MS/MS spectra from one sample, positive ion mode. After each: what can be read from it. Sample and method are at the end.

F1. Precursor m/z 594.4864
104.1070 (999, C5H14NO+), 124.9997 (20), 184.0730 (128, C5H15NO4P+), 594.4847 (695, C32H69NO6P+ precursor)
Interpretation: Composition C32H69NO6P+; not identified further. RT 49.3 min.

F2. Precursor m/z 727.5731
146.9817 (147, C2H5NaO4P+), 522.5233 (30), 543.4934 (29), 544.5055 (657, C34H67NNaO2+), 667.4839 (25), 668.4977 (999, C36H72NNaO6P+ loss of C3H9N), 727.5708 (227, C39H81N2NaO6P+ precursor)
Interpretation: C39H81N2NaO6P+; most likely C39H81N2O6P as [M+Na]+. No structure assigned. RT 50.6 min.

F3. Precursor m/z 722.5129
91.0543 (148, C7H7+), 93.0700 (156, C7H9+), 95.0856 (146, C7H11+), 119.0855 (175, C9H11+), 121.1011 (119, C9H13+), 129.0547 (156, C6H9O3+), 131.0855 (174, C10H11+), 133.1011 (118, C10H13+), 145.1011 (125, C11H13+), 184.0730 (999, C5H15NO4P+), 185.0767 (188), 266.2840 (258, C18H36N+), 359.2578 (823, C23H35O3+), 364.2610 (387, C18H39NO4P+)
Interpretation: Composition C41H73NO7P+; not identified further. Class: Glycerophospholipids. RT 51.2 min.

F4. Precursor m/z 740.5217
91.0543 (90, C7H7+), 95.0856 (156, C7H11+), 105.0699 (79, C8H9+), 109.1012 (97, C8H13+), 119.0855 (130, C9H11+), 133.1011 (90, C10H13+), 164.0081 (61), 184.0729 (576, C5H15NO4P+), 203.1791 (176, C15H23+), 239.2366 (98, C16H31O+), 313.2732 (967, C19H37O3+), 330.2788 (94, C22H36NO+), 367.2837 (75, C22H39O4+), 599.5023 (999, C39H67O4+)
Interpretation: Composition C41H75NO8P+; not identified further. RT 51.6 min.

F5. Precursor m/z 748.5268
91.0543 (18), 93.0700 (16), 95.0857 (14), 105.0700 (14), 119.0857 (23), 124.9997 (21), 129.0545 (16), 131.0856 (18), 184.0730 (999, C5H15NO4P+), 185.0767 (114), 186.0774 (27), 292.2997 (26), 359.2577 (112, C23H35O3+), 390.2765 (51, C20H41NO4P+)
Interpretation: Composition C43H75NO7P+; not identified further. RT 51.7 min.

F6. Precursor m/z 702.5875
127.8437 (23), 184.0730 (999, C9H12O4+•), 198.7808 (25), 256.2627 (57, C16H34NO+), 266.2842 (84, C18H36N+), 284.2947 (162, C18H38NO+), 302.3062 (55, C18H40NO2+), 339.2892 (198), 364.2634 (27), 368.7941 (23), 427.4733 (20), 428.3729 (19), 522.5233 (534, C34H68NO2+), 693.6767 (21)
Interpretation: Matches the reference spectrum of HexCer 34:0;O2: C40H79NO8, ion [M+H]+. RT 51.8 min.

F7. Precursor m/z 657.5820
91.0542 (110, C7H7+), 93.0699 (337, C7H9+), 95.0856 (505, C7H11+), 97.1012 (175, C7H13+), 105.0698 (115, C8H9+), 107.0856 (244, C8H11+), 109.1012 (358, C8H13+), 111.1168 (104, C8H15+), 121.1011 (296, C9H13+), 123.1168 (187, C9H15+), 135.1167 (202, C10H15+), 205.1946 (177, C15H25+), 267.2677 (99, C18H35O+), 657.5804 (999, C43H77O4+ precursor)
Interpretation: C43H77O4+; most likely C43H78O5 as [M+H-H2O]+. No structure assigned. RT 52.6 min.

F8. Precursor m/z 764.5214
95.0857 (45, C7H11+), 120.9662 (677), 145.9977 (48, C2H6NNaO3P+), 164.0083 (999, C2H8NNaO4P+), 184.0731 (525), 185.0768 (56), 265.2523 (57, C18H33O+), 439.2218 (94, C21H37NaO6P+), 441.2378 (49), 601.5190 (804), 623.5004 (977, C39H68NaO4+), 641.5105 (47), 666.4593 (148), 721.4769 (100, C39H71NaO8P+ loss of C2H5N)
Interpretation: Composition C41H76NNaO8P+; not identified further. RT 52.7 min.

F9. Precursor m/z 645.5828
93.0699 (154, C7H9+), 95.0856 (999, C7H11+), 97.1013 (262, C7H13+), 107.0856 (159, C8H11+), 109.1012 (614, C8H13+), 111.1168 (109, C8H15+), 121.1012 (268, C9H13+), 123.1168 (271, C9H15+), 125.0961 (75, C8H13O+), 133.1009 (99, C10H13+), 135.1168 (164, C10H15+), 137.1323 (85, C10H17+), 147.1167 (73, C11H15+), 645.5765 (129, C42H77O4+ precursor)
Interpretation: C42H77O4+; most likely C42H78O5 as [M+H-H2O]+. No structure assigned. Class: Glycerolipids. RT 52.8 min.

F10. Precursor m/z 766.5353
91.0544 (38), 95.0857 (63, C7H11+), 105.0700 (36), 109.1012 (39), 119.0856 (49, C9H11+), 121.1012 (48, C9H13+), 133.1012 (42, C10H13+), 135.1168 (37), 184.0731 (999, C5H15NO4P+), 203.1792 (67, C15H23+), 265.2524 (61, C18H33O+), 339.2892 (387, C21H39O3+), 625.5182 (386, C41H69O4+), 668.4742 (104, C38H69O7P+•)
Interpretation: Composition C43H77NO8P+; not identified further. RT 52.9 min.

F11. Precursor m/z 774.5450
91.0543 (10), 93.0699 (10), 119.0856 (11), 124.9998 (21), 184.0730 (999, C5H15NO4P+), 185.0767 (131), 186.0774 (56), 292.2991 (25), 385.2735 (144, C25H37O3+), 390.2776 (32)
Interpretation: Composition C45H77NO7P+; not identified further. RT 53.2 min.

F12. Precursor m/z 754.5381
91.0544 (100, C7H7+), 95.0857 (178, C7H11+), 109.1013 (113, C8H13+), 119.0856 (137, C9H11+), 146.9817 (375), 184.0731 (768, C5H15NO4P+), 203.1793 (166, C15H23+), 327.2893 (999, C20H39O3+), 330.2791 (98, C22H36NO+), 570.5212 (637), 571.5248 (417), 613.5182 (805, C40H69O4+), 694.5135 (210, C40H73NO6P+ loss of C2H4O2), 695.5240 (112, C40H74NO6P+•)
Interpretation: Composition C42H77NO8P+; not identified further. RT 53.6 min.

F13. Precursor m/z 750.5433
91.0544 (138, C7H7+), 93.0700 (144, C7H9+), 95.0857 (170, C7H11+), 105.0700 (122, C8H9+), 119.0856 (182, C9H11+), 121.1012 (132, C9H13+), 133.1012 (156, C10H13+), 203.1792 (136, C15H23+), 266.2841 (123, C18H36N+), 292.2997 (123, C20H38N+), 361.2736 (510, C23H37O3+), 364.2612 (227, C18H39NO4P+), 387.2896 (999, C25H39O3+), 390.2766 (216, C20H41NO4P+)
Interpretation: Composition C43H77NO7P+; not identified further. RT 53.9 min.

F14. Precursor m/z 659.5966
93.0700 (153, C7H9+), 95.0856 (999, C7H11+), 97.1013 (322, C7H13+), 107.0856 (123, C8H11+), 109.1012 (680, C8H13+), 111.1169 (177, C8H15+), 121.1012 (302, C9H13+), 123.1168 (325, C9H15+), 125.0961 (106, C8H13O+), 135.1168 (216, C10H15+), 137.1325 (134, C10H17+), 147.1167 (99, C11H15+), 175.1476 (91, C13H19+), 659.5962 (722, C43H79O4+ precursor)
Interpretation: C43H79O4+; most likely C43H80O5 as [M+H-H2O]+. No structure assigned. Class: Glycerolipids. RT 54.2 min.

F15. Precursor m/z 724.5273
91.0544 (144, C7H7+), 93.0700 (108, C7H9+), 95.0856 (163, C7H11+), 105.0700 (132, C8H9+), 119.0856 (213, C9H11+), 121.1012 (146, C9H13+), 129.0547 (162, C6H9O3+), 133.1012 (157, C10H13+), 146.9817 (131), 203.1792 (228, C15H23+), 266.2840 (288, C18H36N+), 269.2260 (112, C20H29+), 361.2736 (999, C23H37O3+), 364.2610 (438, C18H39NO4P+)
Interpretation: Composition C41H75NO7P+; not identified further. RT 54.4 min.

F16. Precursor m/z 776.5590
91.0541 (59, C7H7+), 93.0700 (52, C7H9+), 95.0856 (63, C7H11+), 107.0856 (43, C8H11+), 119.0854 (52, C9H11+), 121.1009 (48, C9H13+), 133.1010 (42, C10H13+), 184.0730 (918, C5H15NO4P+), 185.0767 (96), 186.0772 (44), 198.0885 (98, C6H17NO4P+), 292.2993 (146, C20H38N+), 387.2892 (999, C25H39O3+), 390.2763 (194, C20H41NO4P+)
Interpretation: Composition C45H79NO7P+; not identified further. RT 54.4 min.

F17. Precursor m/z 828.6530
184.0706 (999), 309.3142 (80, C21H41O+), 464.4893 (61), 465.2741 (61), 490.2954 (176), 645.6463 (56), 687.6305 (378, C45H83O4+), 694.6060 (78), 730.0004 (61), 741.4625 (57), 768.6913 (70), 769.6418 (664), 770.2751 (123), 810.5587 (98)
Interpretation: Level 4: C47H91NO8P+. RT 54.9 min.

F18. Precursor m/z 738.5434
91.0543 (162, C7H7+), 95.0856 (189, C7H11+), 105.0699 (164, C8H9+), 119.0855 (252, C9H11+), 121.1012 (163, C9H13+), 129.0545 (199, C6H9O3+), 133.1011 (189, C10H13+), 184.0730 (522, C5H15NO4P+), 185.0767 (182), 186.0775 (156), 203.1791 (242, C15H23+), 280.2997 (337, C19H38N+), 361.2734 (999, C23H37O3+), 378.2763 (495, C19H41NO4P+)
Interpretation: Composition C42H77NO7P+; not identified further. RT 54.9 min.

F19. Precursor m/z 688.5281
95.0856 (51, C7H11+), 97.1013 (38), 109.1012 (33), 121.1011 (56, C9H13+), 135.1167 (60, C10H15+), 251.2368 (30), 252.2684 (34), 266.2839 (77, C18H36N+), 299.2584 (24), 311.2580 (70, C19H35O3+), 325.2735 (999, C20H37O3+), 339.2889 (450, C21H39O3+), 350.2454 (63, C17H37NO4P+), 364.2607 (147, C18H39NO4P+)
Interpretation: C38H75NO7P+; most likely C38H74NO7P as [M+H]+. No structure assigned. Class: Glycerophospholipids. RT 55.0 min.

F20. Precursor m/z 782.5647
95.0856 (23), 97.1015 (13), 109.1011 (17), 123.1166 (11), 146.9817 (999, C2H5NaO4P+), 184.0730 (444), 239.2361 (22), 265.2526 (28), 441.2368 (25), 467.2528 (45, C23H41NaO6P+), 577.5186 (401), 599.5003 (519), 723.4922 (98, C39H73NaO8P+ loss of C3H9N), 782.5670 (31, C42H82NNaO8P+ precursor)
Interpretation: Lipid PC 34:1 (C42H82NO8P, [M+Na]+); chains and positions are not fixed. RT 55.2 min.

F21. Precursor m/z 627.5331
91.0544 (377, C7H7+), 93.0700 (219, C7H9+), 95.0857 (560, C7H11+), 97.1013 (187, C7H13+), 105.0700 (310, C8H9+), 109.1013 (311, C8H13+), 117.0700 (147, C9H9+), 119.0856 (429, C9H11+), 121.1013 (157, C9H13+), 123.1169 (155, C9H15+), 133.1012 (307, C10H13+), 203.1793 (233, C15H23+), 341.3051 (999, C21H41O3+), 627.5324 (164, C41H71O4+ precursor)
Interpretation: C41H71O4+; most likely C41H72O5 as [M+H-H2O]+. No structure assigned. RT 55.2 min.

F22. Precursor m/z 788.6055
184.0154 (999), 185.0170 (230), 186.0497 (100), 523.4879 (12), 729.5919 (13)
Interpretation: No confident match or formula. RT 55.5 min.

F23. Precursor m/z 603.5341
95.0856 (209, C7H11+), 97.1012 (96, C7H13+), 107.0856 (37, C8H11+), 109.1012 (150, C8H13+), 111.1168 (58, C8H15+), 121.1011 (108, C9H13+), 123.1168 (87, C9H15+), 135.1167 (107, C10H15+), 137.1324 (40, C10H17+), 149.1322 (59, C11H17+), 247.2418 (54, C18H31+), 263.2365 (53, C18H31O+), 265.2521 (138, C18H33O+), 603.5339 (999, C39H71O4+ precursor)
Interpretation: C39H71O4+; most likely C39H72O5 as [M+H-H2O]+. No structure assigned. RT 55.9 min.

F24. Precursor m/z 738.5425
91.0544 (116, C7H7+), 93.0699 (107, C7H9+), 95.0856 (150, C7H11+), 105.0699 (114, C8H9+), 119.0855 (188, C9H11+), 121.1013 (133, C9H13+), 129.0546 (154, C6H9O3+), 133.1011 (143, C10H13+), 184.0729 (356, C5H15NO4P+), 185.0768 (121), 203.1791 (222, C15H23+), 280.2996 (259, C19H38N+), 361.2733 (999, C23H37O3+), 378.2762 (445, C19H41NO4P+)
Interpretation: Composition C42H77NO7P+; not identified further. Class: Glycerophospholipids. RT 55.9 min.

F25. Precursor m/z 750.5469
146.9815 (120), 164.0082 (25), 184.0729 (999, C5H15NO4P+), 185.0767 (190), 186.0773 (74), 359.2578 (28), 361.2729 (61, C23H37O3+), 364.2610 (27), 387.2890 (173, C25H39O3+), 604.5375 (28), 625.5163 (30), 626.5187 (78), 706.4846 (30), 707.4920 (26)
Interpretation: Composition C43H77NO7P+; not identified further. RT 56.0 min.

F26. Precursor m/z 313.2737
95.0856 (113, C7H11+), 97.1013 (39, C7H13+), 103.0755 (14, C5H11O2+), 109.1012 (75, C8H13+), 111.1168 (15, C8H15+), 117.0912 (8, C6H13O2+), 123.1168 (39, C9H15+), 125.1320 (7, C9H17+), 137.1325 (17, C10H17+), 151.1480 (7, C11H19+), 221.2255 (7, C16H29+ loss of C3H8O3), 239.2366 (40, C16H31O+ loss of C3H6O2), 257.2474 (115, C16H33O2+ loss of C3H4O), 313.2734 (999, C19H37O3+ precursor)
Interpretation: Composition C19H37O3+; not identified further. RT 57.3 min.

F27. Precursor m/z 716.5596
95.0857 (47, C7H11+), 97.1012 (35), 109.1012 (35), 121.1012 (42, C9H13+), 123.1170 (19), 135.1167 (47, C10H15+), 149.1322 (28), 184.0730 (345, C5H15NO4P+), 247.2421 (24), 265.2521 (34), 280.2998 (109, C19H38N+), 327.2894 (31), 339.2891 (999, C21H39O3+), 378.2764 (150, C19H41NO4P+)
Interpretation: C40H79NO7P+; most likely C40H78NO7P as [M+H]+. No structure assigned. RT 57.5 min.

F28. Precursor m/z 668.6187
283.2630 (978, C18H35O2+), 311.2944 (999, C20H39O2+), 668.6187 (256, C41H82NO5+ precursor)
Interpretation: Ion formula probably C41H82NO5+. RT 57.8 min.

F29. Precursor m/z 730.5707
95.0854 (32), 97.1013 (37), 184.0730 (999, C5H15NO4P+), 337.2735 (114, C21H37O3+), 338.2772 (183), 339.2883 (286, C21H39O3+), 340.2922 (188), 341.2954 (103), 365.3050 (50, C23H41O3+), 366.3078 (115), 367.3154 (85), 392.2910 (64, C20H43NO4P+), 589.5551 (438, C39H73O3+), 730.5811 (34, C41H81NO7P+ precursor)
Interpretation: The ion is best explained as C41H81NO7P+. RT 57.9 min.

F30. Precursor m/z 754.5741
93.0699 (49, C7H9+), 95.0856 (107, C7H11+), 107.0856 (45, C8H11+), 109.1012 (63, C8H13+), 121.1011 (62, C9H13+), 133.1011 (29), 135.1167 (36), 266.2839 (35), 294.3154 (88, C20H40N+), 363.2891 (999, C23H39O3+), 364.2607 (87, C18H39NO4P+), 365.3050 (76, C23H41O3+), 391.3203 (471, C25H43O3+), 392.2921 (194, C20H43NO4P+)
Interpretation: Composition C43H81NO7P+; not identified further. Class: Glycerophospholipids. RT 58.1 min.

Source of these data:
Source: Homo sapiens
Mass spectrometer: LTQ Orbitrap Velos
Study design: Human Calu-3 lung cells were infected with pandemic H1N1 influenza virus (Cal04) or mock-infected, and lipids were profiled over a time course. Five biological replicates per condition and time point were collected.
Sample: method: lipidomics LC-MS/MS, positive mode, C18 column, LTQ Orbitrap Velos; extract: MPLEx chloroform/methanol, organic phase (lipids); material: cultured lung cells, lipid extract; time: 0 h; treatment: mock infection; strain: Calu-3
Project: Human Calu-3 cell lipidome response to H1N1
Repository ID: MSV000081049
